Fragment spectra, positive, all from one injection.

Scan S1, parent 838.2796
557.1672 27
345.0967 75 C18H17O7+
306.1338 34
303.0858 76 C16H15O6+
285.0747 27
229.0711 30
187.0600 33
180.1019 95 C10H14NO2+
178.0580 102
177.0546 999 C10H9O3+
169.0495 118 C8H9O4+
152.1068 42 C9H14NO+
145.0283 127 C9H5O2+
127.0391 120 C6H7O3+
109.0288 61 C6H5O2+
-> Smiglaside C (Not validated), COc1cc(C=CC(=O)OCC2OC(CO)(OC3OC(COC(C)=O)C(OC(C)=O)C(O)C3OC(C)=O)C(OC(=O)C=Cc3ccc(O)c(OC)c3)C2O)ccc1O or a close isomer (C38H44O20, [M+NH4]+). (p = 0.94). RT = 3.9 min.
Candidates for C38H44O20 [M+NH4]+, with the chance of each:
  Smiglaside C (Not validated), COc1cc(C=CC(=O)OCC2OC(CO)(OC3OC(COC(C)=O)C(OC(C)=O)C(O)C3OC(C)=O)C(OC(=O)C=Cc3ccc(O)c(OC)c3)C2O)ccc1O (34%)
  COc1cc(C=CC(=O)OCC2OC(COC(C)=O)(OC3OC(COC(C)=O)C(O)C(O)C3O)C(OC(=O)C=Cc3ccc(O)c(OC)c3)C2OC(C)=O)ccc1O (3%)
  other (63%)

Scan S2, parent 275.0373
275.0370 575 C14H11O4S+ precursor
258.0295 34
257.0265 163 C14H9O3S+
229.0315 60 C13H9O2S+
201.0364 28
187.0209 25
172.0965 29
165.0004 61 C8H5O2S+
154.0081 32
153.0004 201 C7H5O2S+
125.0057 290 C6H5OS+
124.0471 77
123.0442 999 C7H7O2+
121.0285 41 C7H5O2+
97.0110 73 C5H5S+
87.0445 24
-> Ion C14H11O4S+, likely [M+H]+ of C14H10O4S; structure open. (p = 0.86). RT = 3.9 min.
Candidates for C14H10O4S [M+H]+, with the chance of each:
  Ditropolonylsulfide, O=c1c(O)ccccc1Sc1ccccc(O)c1=O (7%)
  4-(4-formyl-2-hydroxyphenyl)sulfanyl-3-hydroxybenzaldehyde, O=Cc1ccc(Sc2ccc(C=O)cc2O)c(O)c1 (3%)
  other (90%)

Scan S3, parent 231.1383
231.1379 999 C15H19O2+ precursor
213.1272 235 C15H17O+
203.1066 127 C13H15O2+
189.0910 95 C12H13O2+
187.1482 155 C14H19+
186.1361 77
185.1324 392 C14H17+
185.0966 79 C13H13O+
175.0753 78 C11H11O2+
172.0968 165
160.1203 50
159.1168 309 C12H15+
157.1012 192 C12H13+
151.0753 52 C9H11O2+
149.0596 136 C9H9O2+
145.1012 177 C11H13+
143.0856 230 C11H11+
137.0596 49 C8H9O2+
135.0440 88 C8H7O2+
133.1011 71 C10H13+
131.0856 268 C10H11+
129.0699 100 C10H9+
121.1014 100 C9H13+
119.0857 105 C9H11+
117.0701 148 C9H9+
116.0021 65
109.1014 267 C8H13+
107.0858 182 C8H11+
105.0702 250 C8H9+
97.9918 79
95.0860 192 C7H11+
93.0703 188 C7H9+
91.0547 265 C7H7+
87.0446 311 C4H7O2+
81.0704 132 C6H9+
79.0548 113 C6H7+
-> The ion is C15H19O2+. (p = 1.00). RT = 4.0 min

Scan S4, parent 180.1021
180.1019 714 C10H14NO2+ precursor
153.1104 119
152.1070 999 C9H14NO+
92.0500 34
-> The ion is C10H14NO2+. Likely class: Pyridines and derivatives. Possibly formed in the source. (p = 1.00). RT = 4.0 min

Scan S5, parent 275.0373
275.0370 619 C14H11O4S+ precursor
258.0294 33
257.0264 173 C14H9O3S+
247.0422 24
233.1538 26
229.0317 63 C13H9O2S+
201.0368 29
187.0211 24
165.0004 69 C8H5O2S+
154.0081 31
153.0004 204 C7H5O2S+
125.0057 309 C6H5OS+
124.0474 80
123.0442 999 C7H7O2+
121.0285 36
113.0600 33
97.0110 88 C5H5S+
87.0446 29
-> Ion C14H11O4S+, likely [M+H]+ of C14H10O4S; structure open. (p = 0.86). RT = 4.1 min.
Candidates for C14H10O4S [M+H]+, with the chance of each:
  Ditropolonylsulfide, O=c1c(O)ccccc1Sc1ccccc(O)c1=O (7%)
  4-(4-formyl-2-hydroxyphenyl)sulfanyl-3-hydroxybenzaldehyde, O=Cc1ccc(Sc2ccc(C=O)cc2O)c(O)c1 (3%)
  other (90%)

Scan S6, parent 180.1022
180.1018 693 C10H14NO2+ precursor
153.1104 122
152.1069 999 C9H14NO+
92.0499 35
-> The ion is C10H14NO2+. Possibly formed in the source. (p = 1.00). RT = 4.1 min

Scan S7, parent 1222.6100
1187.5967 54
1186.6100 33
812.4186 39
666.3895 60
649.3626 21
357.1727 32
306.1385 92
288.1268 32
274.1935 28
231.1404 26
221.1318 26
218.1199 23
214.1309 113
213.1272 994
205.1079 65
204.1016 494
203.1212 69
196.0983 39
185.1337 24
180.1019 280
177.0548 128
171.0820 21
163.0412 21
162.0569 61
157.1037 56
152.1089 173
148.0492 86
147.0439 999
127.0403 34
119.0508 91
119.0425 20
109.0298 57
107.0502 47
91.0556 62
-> No confident match or formula. RT = 4.1 min

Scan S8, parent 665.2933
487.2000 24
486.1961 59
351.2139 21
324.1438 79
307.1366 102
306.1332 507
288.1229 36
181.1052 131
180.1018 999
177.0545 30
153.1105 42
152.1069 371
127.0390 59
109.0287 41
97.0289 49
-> Not annotated. RT = 4.1 min

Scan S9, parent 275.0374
275.0369 630 C14H11O4S+ precursor
258.0292 36
257.0263 172 C14H9O3S+
247.0420 21
246.1852 52
233.1534 22
229.0313 57 C13H9O2S+
201.0367 31
188.1513 39
187.1481 162
187.0211 34
172.0967 25
165.0004 66 C8H5O2S+
154.0076 32
153.0004 201 C7H5O2S+
125.0056 307 C6H5OS+
124.0474 86
123.0442 999 C7H7O2+
121.0285 41 C7H5O2+
97.0110 82 C5H5S+
87.0446 23
-> Ion C14H11O4S+, likely [M+H]+ of C14H10O4S; structure open. (p = 0.85). RT = 4.1 min.
Candidates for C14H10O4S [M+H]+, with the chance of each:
  Ditropolonylsulfide, O=c1c(O)ccccc1Sc1ccccc(O)c1=O (7%)
  4-(4-formyl-2-hydroxyphenyl)sulfanyl-3-hydroxybenzaldehyde, O=Cc1ccc(Sc2ccc(C=O)cc2O)c(O)c1 (3%)
  other (90%)

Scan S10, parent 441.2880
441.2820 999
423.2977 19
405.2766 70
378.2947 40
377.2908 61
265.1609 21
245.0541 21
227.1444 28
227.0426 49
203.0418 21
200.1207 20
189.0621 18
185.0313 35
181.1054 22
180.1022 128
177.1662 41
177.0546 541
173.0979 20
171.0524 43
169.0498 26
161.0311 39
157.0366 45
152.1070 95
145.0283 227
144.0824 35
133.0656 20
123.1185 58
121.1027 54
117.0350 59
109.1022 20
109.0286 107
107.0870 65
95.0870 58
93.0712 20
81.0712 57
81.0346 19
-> Not annotated. RT = 4.2 min

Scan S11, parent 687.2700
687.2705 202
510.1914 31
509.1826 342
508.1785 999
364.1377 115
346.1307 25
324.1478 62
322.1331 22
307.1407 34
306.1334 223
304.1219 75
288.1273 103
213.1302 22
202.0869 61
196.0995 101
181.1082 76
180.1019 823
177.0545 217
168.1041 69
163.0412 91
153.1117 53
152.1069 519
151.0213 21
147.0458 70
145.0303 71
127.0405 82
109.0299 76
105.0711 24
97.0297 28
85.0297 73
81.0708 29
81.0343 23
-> Unassigned. RT = 4.2 min

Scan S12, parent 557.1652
303.0858 34
285.0752 27
178.0577 125
177.0544 999 C10H9O3+
169.0494 154 C8H9O4+
146.0316 22
145.0283 210 C9H5O2+
117.0336 25
109.0286 33
-> The ion is C28H29O12+. (p = 0.91). RT = 4.2 min

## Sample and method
Source: Zea mays
Mass spectrometer: Q-Exactive
Study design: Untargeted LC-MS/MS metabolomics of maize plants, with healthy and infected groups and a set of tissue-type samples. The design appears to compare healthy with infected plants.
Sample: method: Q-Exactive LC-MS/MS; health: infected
Project: 3D-Maize I
Tags: Maize, Metabolomics, LC-MS/MS
